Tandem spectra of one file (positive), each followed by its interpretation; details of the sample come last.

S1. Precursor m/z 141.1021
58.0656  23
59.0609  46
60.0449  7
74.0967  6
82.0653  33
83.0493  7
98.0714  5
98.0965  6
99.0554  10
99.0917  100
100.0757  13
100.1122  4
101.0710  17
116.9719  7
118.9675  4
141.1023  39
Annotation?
Composition C7H13N2O+; not identified further. (p = 1.00). Observed at 8.0 min.
Annotated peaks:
- 141.1023 C7H13N2O+ precursor
- 101.0710 C4H9N2O+ (C3H4 lost)
- 100.0757 C5H10NO+ (C2H3N lost)
- 99.0917 C5H11N2+ (C2H2O lost)
- 99.0554 C4H7N2O+ (C3H6 lost)
- 98.0965 C6H12N+ (HNCO lost)
- 83.0493 C5H7O+ (C2H6N2 lost)
- 82.0653 C5H8N+ (C2H5NO lost)
- 74.0967 C4H12N+ (C3HNO lost)
- 60.0449 C2H6NO+ (C5H7N lost)
- 59.0609 C2H7N2+ (C5H6O lost)
- 58.0656 C3H8N+ (C4H5NO lost)

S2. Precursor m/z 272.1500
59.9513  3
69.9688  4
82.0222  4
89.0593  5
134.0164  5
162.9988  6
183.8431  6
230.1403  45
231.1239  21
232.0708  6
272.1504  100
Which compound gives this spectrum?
Composition C14H18N5O+; not identified further. Another ion of the same compound would help confirm this. (p = 0.93). Observed at 8.1 min.
Annotated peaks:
- 272.1504 C14H18N5O+ precursor
- 231.1239 C12H15N4O+ (C2H3N lost)
- 230.1403 C12H16N5+ (C2H2O lost)

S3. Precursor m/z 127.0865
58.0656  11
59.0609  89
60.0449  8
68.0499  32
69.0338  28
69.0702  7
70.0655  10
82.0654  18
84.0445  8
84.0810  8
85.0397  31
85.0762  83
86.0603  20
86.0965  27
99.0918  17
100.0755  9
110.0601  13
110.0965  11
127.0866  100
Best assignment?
Likely formula C6H10N2O ([M+H]+, ion C6H11N2O+). (p = 0.91). Observed at 8.1 min.
Ranked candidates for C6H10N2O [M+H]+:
- 2,4-dimethyl-4,5-dihydro-1H-pyrimidin-6-one, CC1=NC(C)CC(=O)N1: 0.45
- 2-methyl-1,4,5,6-tetrahydro-1,3-diazepin-7-one, CC1=NCCCC(=O)N1: 0.06
- not listed: 0.49
Annotated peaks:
- 127.0866 C6H11N2O+ precursor
- 110.0601 C6H8NO+ (NH3 lost)
- 100.0755 C5H10NO+ (HCN lost)
- 99.0918 C5H11N2+ (CO lost)
- 86.0603 C4H8NO+ (C2H3N lost)
- 85.0762 C4H9N2+ (C2H2O lost)
- 85.0397 C3H5N2O+ (C3H6 lost)
- 84.0810 C5H10N+ (HNCO lost)
- 84.0445 C4H6NO+ (C2H5N lost)
- 82.0654 C5H8N+ (CH3NO lost)
- 70.0655 C4H8N+ (C2H3NO lost)
- 69.0702 C5H9+ (CH2N2O lost)
- 69.0338 C4H5O+ (C2H6N2 lost)
- 68.0499 C4H6N+ (C2H5NO lost)
- 60.0449 C2H6NO+ (C4H5N lost)
- 59.0609 C2H7N2+ (C4H4O lost)
- 58.0656 C3H8N+ (C3H3NO lost)

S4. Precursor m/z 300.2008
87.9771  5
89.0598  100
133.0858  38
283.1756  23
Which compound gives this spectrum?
C12H26O7, seen as [M+NH4]+; assigned to Hexaethylene glycol, OCCOCCOCCOCCOCCOCCO. (p = 0.92). Observed at 8.1 min.
Ranked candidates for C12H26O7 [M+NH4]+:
- Hexaethylene glycol, OCCOCCOCCOCCOCCOCCO: 0.92
- not listed: 0.08
Annotated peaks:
- 283.1756 C12H27O7+ (NH3 lost)
- 133.0858 C6H13O3+ from *CCOCCOCCO
- 89.0598 C4H9O2+ from *CCOCCO

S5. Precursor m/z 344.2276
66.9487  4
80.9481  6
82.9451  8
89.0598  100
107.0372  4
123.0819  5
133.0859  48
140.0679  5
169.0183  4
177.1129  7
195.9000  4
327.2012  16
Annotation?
C14H30O8, seen as [M+NH4]+; assigned to heptaethylene glycol, OCCOCCOCCOCCOCCOCCOCCO. Likely class: Organooxygen compounds. (p = 0.93). Observed at 8.1 min.
Ranked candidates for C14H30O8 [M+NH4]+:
- heptaethylene glycol, OCCOCCOCCOCCOCCOCCOCCO: 0.93
- not listed: 0.07
Annotated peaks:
- 327.2012 C14H31O8+ (NH3 lost)
- 177.1129 C8H17O4+ from *CCOCCOCCOCCO
- 133.0859 C6H13O3+ from *CCOCCOCCO
- 89.0598 C4H9O2+ from *CCOCCO

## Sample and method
Source given for the study: environmental samples
Acquired on: Q Exactive
Preparation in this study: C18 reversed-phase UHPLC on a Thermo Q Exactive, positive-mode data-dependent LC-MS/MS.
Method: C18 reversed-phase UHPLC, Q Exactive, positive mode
Data set: EMP 500 Metabolomics
Repository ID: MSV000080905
